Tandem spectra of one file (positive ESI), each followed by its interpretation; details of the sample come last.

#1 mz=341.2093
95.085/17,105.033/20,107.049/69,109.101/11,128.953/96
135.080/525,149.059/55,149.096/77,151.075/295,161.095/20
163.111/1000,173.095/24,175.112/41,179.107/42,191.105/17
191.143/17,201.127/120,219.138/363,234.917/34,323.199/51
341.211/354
Ion formula C22H29O3+; adduct and structure open. Retention time: 17.4 min.
Assigned peaks: 341.211 = C22H29O3+ precursor; 323.199 = C22H27O2+ loss of H2O; 219.138 = C14H19O2+; 201.127 = C14H17O+; 179.107 = C11H15O2+; 175.112 = C12H15O+; 163.111 = C11H15O+; 151.075 = C9H11O2+; 149.096 = C10H13O+; 149.059 = C9H9O2+; 135.080 = C9H11O+; 107.049 = C7H7O+

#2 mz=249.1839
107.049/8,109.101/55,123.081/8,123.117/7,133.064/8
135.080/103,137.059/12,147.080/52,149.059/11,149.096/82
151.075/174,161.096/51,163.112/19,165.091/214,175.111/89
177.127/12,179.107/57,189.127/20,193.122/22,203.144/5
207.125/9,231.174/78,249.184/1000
Ion C16H25O2+, likely [M+H]+ of C16H24O2; structure open. Retention time: 17.4 min.
Assigned peaks: 249.184 = C16H25O2+ precursor; 231.174 = C16H23O+ loss of H2O; 193.122 = C12H17O2+ loss of C4H8; 189.127 = C13H17O+ loss of C3H8O; 179.107 = C11H15O2+ loss of C5H10; 177.127 = C12H17O+ loss of C4H8O; 175.111 = C12H15O+ loss of C4H10O; 165.091 = C10H13O2+ loss of C6H12; 163.112 = C11H15O+ loss of C5H10O; 161.096 = C11H13O+ loss of C5H12O; 151.075 = C9H11O2+ loss of C7H14; 149.096 = C10H13O+; 149.059 = C9H9O2+; 147.080 = C10H11O+; 137.059 = C8H9O2+; 135.080 = C9H11O+; 109.101 = C8H13+

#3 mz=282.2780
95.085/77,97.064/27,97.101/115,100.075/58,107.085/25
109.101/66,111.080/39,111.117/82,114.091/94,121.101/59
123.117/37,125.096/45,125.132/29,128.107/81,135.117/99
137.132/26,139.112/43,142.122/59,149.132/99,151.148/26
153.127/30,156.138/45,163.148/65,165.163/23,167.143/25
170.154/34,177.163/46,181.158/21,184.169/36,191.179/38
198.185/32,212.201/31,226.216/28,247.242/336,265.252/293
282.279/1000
[M+H]+ of FA 18:1 amide, C18H35NO; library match, given at the level the spectrum supports. Belongs to fatty acid amide. Retention time: 17.5 min.
Assigned peaks: 282.279 = C18H36NO+ precursor; 265.252 = C18H33O+ loss of NH3; 247.242 = C18H31+ loss of H2O + NH3; 226.216 = C14H28NO+ loss of C4H8; 212.201 = C13H26NO+ loss of C5H10; 198.185 = C12H24NO+ loss of C6H12; 184.169 = C11H22NO+ loss of C7H14; 181.158 = C12H21O+; 170.154 = C10H20NO+; 167.143 = C11H19O+; 165.163 = C12H21+; 156.138 = C9H18NO+; 153.127 = C10H17O+; 151.148 = C11H19+; 149.132 = C11H17+; 142.122 = C8H16NO+; 139.112 = C9H15O+; 137.132 = C10H17+; 135.117 = C10H15+; 128.107 = C7H14NO+; 125.132 = C9H17+; 125.096 = C8H13O+; 123.117 = C9H15+; 121.101 = C9H13+; 114.091 = C6H12NO+; 111.117 = C8H15+; 111.080 = C7H11O+; 109.101 = C8H13+; 107.085 = C8H11+; 100.075 = C5H10NO+; 97.101 = C7H13+; 97.064 = C6H9O+; 95.085 = C7H11+

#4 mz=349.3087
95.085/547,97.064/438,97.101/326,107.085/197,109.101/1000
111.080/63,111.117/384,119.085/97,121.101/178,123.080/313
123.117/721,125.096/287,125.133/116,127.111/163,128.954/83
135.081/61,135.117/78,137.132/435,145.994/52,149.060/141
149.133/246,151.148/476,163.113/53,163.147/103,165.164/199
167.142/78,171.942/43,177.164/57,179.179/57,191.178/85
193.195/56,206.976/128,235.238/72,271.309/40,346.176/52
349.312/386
Ion formula C23H41O2+; adduct and structure open. Retention time: 17.8 min.
Assigned peaks: 349.312 = C23H41O2+ precursor; 193.195 = C14H25+; 191.178 = C14H23+; 179.179 = C13H23+; 177.164 = C13H21+; 167.142 = C11H19O+; 165.164 = C12H21+; 163.147 = C12H19+; 151.148 = C11H19+; 149.133 = C11H17+; 137.132 = C10H17+; 135.117 = C10H15+; 135.081 = C9H11O+; 127.111 = C8H15O+; 125.133 = C9H17+; 125.096 = C8H13O+; 123.117 = C9H15+; 123.080 = C8H11O+; 121.101 = C9H13+; 119.085 = C9H11+; 111.117 = C8H15+; 111.080 = C7H11O+; 109.101 = C8H13+; 107.085 = C8H11+; 97.101 = C7H13+; 97.064 = C6H9O+; 95.085 = C7H11+

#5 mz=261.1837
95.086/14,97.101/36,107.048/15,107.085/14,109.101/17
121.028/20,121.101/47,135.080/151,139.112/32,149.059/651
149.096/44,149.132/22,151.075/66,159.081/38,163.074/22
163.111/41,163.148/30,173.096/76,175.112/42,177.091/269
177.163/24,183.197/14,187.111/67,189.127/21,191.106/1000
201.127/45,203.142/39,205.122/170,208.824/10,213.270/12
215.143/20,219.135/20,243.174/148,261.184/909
Ion C17H25O2+, likely [M+H]+ of C17H24O2; structure open. Retention time: 18.1 min.
Assigned peaks: 261.184 = C17H25O2+ precursor; 243.174 = C17H23O+ loss of H2O; 205.122 = C13H17O2+ loss of C4H8; 201.127 = C14H17O+ loss of C3H8O; 191.106 = C12H15O2+ loss of C5H10; 187.111 = C13H15O+ loss of C4H10O; 177.091 = C11H13O2+ loss of C6H12; 175.112 = C12H15O+ loss of C5H10O; 173.096 = C12H13O+ loss of C5H12O; 163.111 = C11H15O+ loss of C6H10O; 151.075 = C9H11O2+; 149.096 = C10H13O+; 149.059 = C9H9O2+; 135.080 = C9H11O+; 121.101 = C9H13+

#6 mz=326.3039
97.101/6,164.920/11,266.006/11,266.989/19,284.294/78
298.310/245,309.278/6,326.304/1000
Ion formula C20H40NO2+; adduct and structure open. Retention time: 18.3 min.
Assigned peaks: 326.304 = C20H40NO2+ precursor; 298.310 = C19H40NO+ loss of CO; 284.294 = C18H38NO+ loss of C2H2O

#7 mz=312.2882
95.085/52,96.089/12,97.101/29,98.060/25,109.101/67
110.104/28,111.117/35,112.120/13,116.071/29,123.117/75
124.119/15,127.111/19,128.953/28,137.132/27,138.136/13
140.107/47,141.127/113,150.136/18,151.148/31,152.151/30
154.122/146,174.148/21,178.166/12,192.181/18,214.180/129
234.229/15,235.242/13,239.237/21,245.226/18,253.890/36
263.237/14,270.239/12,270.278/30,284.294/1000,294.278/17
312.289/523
Ion formula C19H38NO2+; adduct and structure open. Retention time: 18.4 min.
Assigned peaks: 312.289 = C19H38NO2+ precursor; 284.294 = C18H38NO+ loss of CO; 214.180 = C12H24NO2+ loss of C7H14; 154.122 = C9H16NO+; 141.127 = C9H17O+; 140.107 = C8H14NO+; 123.117 = C9H15+; 109.101 = C8H13+; 95.085 = C7H11+

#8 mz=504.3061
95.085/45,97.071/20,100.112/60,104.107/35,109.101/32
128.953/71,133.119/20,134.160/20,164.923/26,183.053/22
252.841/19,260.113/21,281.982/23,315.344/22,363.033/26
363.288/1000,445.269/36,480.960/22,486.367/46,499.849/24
Level 3: LPE 20:3 | C25H46NO7P | [M+H]+. Retention time: 18.4 min.
Assigned peaks: 363.288 = C23H39O3+; 100.112 = C6H14N+; 95.085 = C7H11+

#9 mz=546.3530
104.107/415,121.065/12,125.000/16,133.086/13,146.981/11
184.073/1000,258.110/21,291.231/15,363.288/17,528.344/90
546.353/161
[M+H]+ of LPC 20:3, C28H52NO7P (rule-based lipid annotation). Retention time: 18.5 min.
Assigned peaks: 546.353 = C28H53NO7P+ precursor; 528.344 = C28H51NO6P+ loss of H2O; 184.073 = C5H15NO4P+; 104.107 = C5H14NO+

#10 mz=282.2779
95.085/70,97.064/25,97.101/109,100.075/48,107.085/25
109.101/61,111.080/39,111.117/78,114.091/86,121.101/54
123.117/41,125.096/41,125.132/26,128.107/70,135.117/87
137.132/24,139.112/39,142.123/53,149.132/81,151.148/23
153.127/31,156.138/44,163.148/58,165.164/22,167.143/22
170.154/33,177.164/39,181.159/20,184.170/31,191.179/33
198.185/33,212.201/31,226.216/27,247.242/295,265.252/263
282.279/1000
C18H35NO, seen as [M+H]+: FA 18:1 amide. Compound class: fatty acid amide. Retention time: 18.6 min.
Assigned peaks: 282.279 = C18H36NO+ precursor; 265.252 = C18H33O+ loss of NH3; 247.242 = C18H31+ loss of H2O + NH3; 226.216 = C14H28NO+ loss of C4H8; 212.201 = C13H26NO+ loss of C5H10; 198.185 = C12H24NO+ loss of C6H12; 184.170 = C11H22NO+ loss of C7H14; 181.159 = C12H21O+; 170.154 = C10H20NO+; 167.143 = C11H19O+; 165.164 = C12H21+; 156.138 = C9H18NO+; 153.127 = C10H17O+; 151.148 = C11H19+; 149.132 = C11H17+; 142.123 = C8H16NO+; 139.112 = C9H15O+; 137.132 = C10H17+; 135.117 = C10H15+; 128.107 = C7H14NO+; 125.132 = C9H17+; 125.096 = C8H13O+; 123.117 = C9H15+; 121.101 = C9H13+; 114.091 = C6H12NO+; 111.117 = C8H15+; 111.080 = C7H11O+; 109.101 = C8H13+; 107.085 = C8H11+; 100.075 = C5H10NO+; 97.101 = C7H13+; 97.064 = C6H9O+; 95.085 = C7H11+

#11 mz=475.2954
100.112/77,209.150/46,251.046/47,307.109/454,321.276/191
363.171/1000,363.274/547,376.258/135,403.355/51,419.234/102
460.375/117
Ion C28H44O4P+, likely [M+H]+ of C28H43O4P; structure open. Likely class: Organic phosphoric acids and derivatives. Retention time: 19.1 min.
Candidates for C28H43O4P [M+H]+, with the chance of each: bis(2,4-ditert-butylphenyl) hydrogen phosphate, CC(C)(C)c1ccc(OP(=O)(O)Oc2ccc(C(C)(C)C)cc2C(C)(C)C)c(C(C)(C)C)c1: 0.33; not listed: 0.67
Assigned peaks: 419.234 = C24H36O4P+ loss of C4H8; 363.171 = C20H28O4P+; 307.109 = C16H20O4P+; 251.046 = C12H12O4P+

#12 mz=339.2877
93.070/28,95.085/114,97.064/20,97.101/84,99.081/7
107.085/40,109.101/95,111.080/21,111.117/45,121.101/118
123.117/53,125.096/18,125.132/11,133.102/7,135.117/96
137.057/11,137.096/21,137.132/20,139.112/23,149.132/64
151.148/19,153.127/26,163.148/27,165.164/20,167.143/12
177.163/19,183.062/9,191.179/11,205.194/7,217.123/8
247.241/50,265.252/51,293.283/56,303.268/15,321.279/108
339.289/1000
Ion formula C21H39O3+; adduct and structure open. Retention time: 19.7 min.
Assigned peaks: 339.289 = C21H39O3+ precursor; 321.279 = C21H37O2+ loss of H2O; 303.268 = C21H35O+ loss of 2 H2O; 293.283 = C20H37O+ loss of CH2O2; 265.252 = C18H33O+ loss of C3H6O2; 247.241 = C18H31+ loss of C3H8O3; 205.194 = C15H25+; 191.179 = C14H23+; 177.163 = C13H21+; 167.143 = C11H19O+; 165.164 = C12H21+; 163.148 = C12H19+; 153.127 = C10H17O+; 151.148 = C11H19+; 149.132 = C11H17+; 139.112 = C9H15O+; 137.132 = C10H17+; 137.096 = C9H13O+; 135.117 = C10H15+; 125.132 = C9H17+; 125.096 = C8H13O+; 123.117 = C9H15+; 121.101 = C9H13+; 111.117 = C8H15+; 111.080 = C7H11O+; 109.101 = C8H13+; 107.085 = C8H11+; 99.081 = C6H11O+; 97.101 = C7H13+; 97.064 = C6H9O+; 95.085 = C7H11+; 93.070 = C7H9+

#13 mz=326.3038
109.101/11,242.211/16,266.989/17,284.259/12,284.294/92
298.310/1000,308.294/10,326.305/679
Ion formula C20H40NO2+; adduct and structure open. Retention time: 20.4 min.
Assigned peaks: 326.305 = C20H40NO2+ precursor; 298.310 = C19H40NO+ loss of CO; 284.294 = C18H38NO+ loss of C2H2O

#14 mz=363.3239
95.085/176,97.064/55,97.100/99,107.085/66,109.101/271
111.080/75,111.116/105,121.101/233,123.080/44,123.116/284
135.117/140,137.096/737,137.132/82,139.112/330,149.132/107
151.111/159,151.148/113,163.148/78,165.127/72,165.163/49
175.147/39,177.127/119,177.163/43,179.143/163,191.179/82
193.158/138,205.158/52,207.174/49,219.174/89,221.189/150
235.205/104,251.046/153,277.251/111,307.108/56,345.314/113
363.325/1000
Ion formula probably C24H43O2+. Retention time: 20.7 min.
Assigned peaks: 363.325 = C24H43O2+ precursor; 345.314 = C24H41O+ loss of H2O; 235.205 = C16H27O+; 221.189 = C15H25O+; 219.174 = C15H23O+; 207.174 = C14H23O+; 205.158 = C14H21O+; 193.158 = C13H21O+; 191.179 = C14H23+; 179.143 = C12H19O+; 177.163 = C13H21+; 177.127 = C12H17O+; 175.147 = C13H19+; 165.163 = C12H21+; 165.127 = C11H17O+; 163.148 = C12H19+; 151.148 = C11H19+; 151.111 = C10H15O+; 149.132 = C11H17+; 139.112 = C9H15O+; 137.132 = C10H17+; 137.096 = C9H13O+; 135.117 = C10H15+; 123.116 = C9H15+; 123.080 = C8H11O+; 121.101 = C9H13+; 111.116 = C8H15+; 111.080 = C7H11O+; 109.101 = C8H13+; 107.085 = C8H11+; 97.100 = C7H13+; 97.064 = C6H9O+; 95.085 = C7H11+

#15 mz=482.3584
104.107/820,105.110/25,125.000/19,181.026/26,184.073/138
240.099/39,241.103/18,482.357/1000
LPC O-16:0, C24H52NO6P, [M+H]+ (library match). (ether lysophosphatidylcholine). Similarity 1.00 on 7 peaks. Retention time: 20.8 min.
Assigned peaks: 482.357 = C24H53NO6P+ precursor; 240.099 = C8H19NO5P+; 184.073 = C5H15NO4P+; 181.026 = C5H10O5P+; 125.000 = C2H6O4P+; 104.107 = C5H14NO+

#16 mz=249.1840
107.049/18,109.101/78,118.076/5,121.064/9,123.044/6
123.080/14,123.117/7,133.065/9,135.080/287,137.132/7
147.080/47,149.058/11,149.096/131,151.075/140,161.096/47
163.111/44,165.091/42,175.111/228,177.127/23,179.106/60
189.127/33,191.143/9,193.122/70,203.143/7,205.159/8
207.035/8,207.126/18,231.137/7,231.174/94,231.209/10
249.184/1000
Ion C16H25O2+, likely [M+H]+ of C16H24O2; structure open. Retention time: 21.0 min.
Assigned peaks: 249.184 = C16H25O2+ precursor; 231.174 = C16H23O+ loss of H2O; 193.122 = C12H17O2+ loss of C4H8; 189.127 = C13H17O+ loss of C3H8O; 179.106 = C11H15O2+ loss of C5H10; 177.127 = C12H17O+ loss of C4H8O; 175.111 = C12H15O+ loss of C4H10O; 165.091 = C10H13O2+ loss of C6H12; 163.111 = C11H15O+ loss of C5H10O; 161.096 = C11H13O+ loss of C5H12O; 151.075 = C9H11O2+ loss of C7H14; 149.096 = C10H13O+; 147.080 = C10H11O+; 135.080 = C9H11O+; 123.080 = C8H11O+; 109.101 = C8H13+; 107.049 = C7H7O+

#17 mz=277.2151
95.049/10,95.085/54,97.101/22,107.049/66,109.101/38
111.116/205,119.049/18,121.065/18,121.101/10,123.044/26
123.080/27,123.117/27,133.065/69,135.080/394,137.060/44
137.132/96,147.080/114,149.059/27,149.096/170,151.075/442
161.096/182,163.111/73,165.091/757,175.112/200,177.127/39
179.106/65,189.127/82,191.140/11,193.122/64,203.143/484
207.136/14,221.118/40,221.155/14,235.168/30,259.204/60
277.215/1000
Ion formula C18H29O2+; adduct and structure open. Retention time: 21.6 min.
Assigned peaks: 277.215 = C18H29O2+ precursor; 259.204 = C18H27O+ loss of H2O; 203.143 = C14H19O+ loss of C4H10O; 193.122 = C12H17O2+ loss of C6H12; 189.127 = C13H17O+ loss of C5H12O; 179.106 = C11H15O2+ loss of C7H14; 177.127 = C12H17O+; 175.112 = C12H15O+; 165.091 = C10H13O2+; 163.111 = C11H15O+; 161.096 = C11H13O+; 151.075 = C9H11O2+; 149.096 = C10H13O+; 147.080 = C10H11O+; 137.132 = C10H17+; 137.060 = C8H9O2+; 135.080 = C9H11O+; 133.065 = C9H9O+; 111.116 = C8H15+; 109.101 = C8H13+; 107.049 = C7H7O+; 95.085 = C7H11+

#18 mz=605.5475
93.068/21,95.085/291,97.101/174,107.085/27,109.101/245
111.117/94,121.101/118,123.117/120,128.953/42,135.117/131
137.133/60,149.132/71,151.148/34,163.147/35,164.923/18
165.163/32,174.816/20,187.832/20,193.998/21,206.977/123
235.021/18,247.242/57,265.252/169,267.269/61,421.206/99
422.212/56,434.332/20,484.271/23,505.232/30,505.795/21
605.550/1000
Ion C39H73O4+, likely [M+H-H2O]+ of C39H74O5; structure open. Likely class: Glycerolipids. Retention time: 21.6 min.
Assigned peaks: 605.550 = C39H73O4+ precursor; 267.269 = C18H35O+; 265.252 = C18H33O+; 247.242 = C18H31+; 165.163 = C12H21+; 163.147 = C12H19+; 151.148 = C11H19+; 149.132 = C11H17+; 137.133 = C10H17+; 135.117 = C10H15+; 123.117 = C9H15+; 121.101 = C9H13+; 111.117 = C8H15+; 109.101 = C8H13+; 107.085 = C8H11+; 97.101 = C7H13+; 95.085 = C7H11+

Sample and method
Species: Homo sapiens
Acquired on: LTQ Orbitrap Velos
Material: Calu-3 2B4 cells
Method: lipidomics, positive mode
Time: 0 hours
Treatment: MERS-CoV expressing RFP infection
Project: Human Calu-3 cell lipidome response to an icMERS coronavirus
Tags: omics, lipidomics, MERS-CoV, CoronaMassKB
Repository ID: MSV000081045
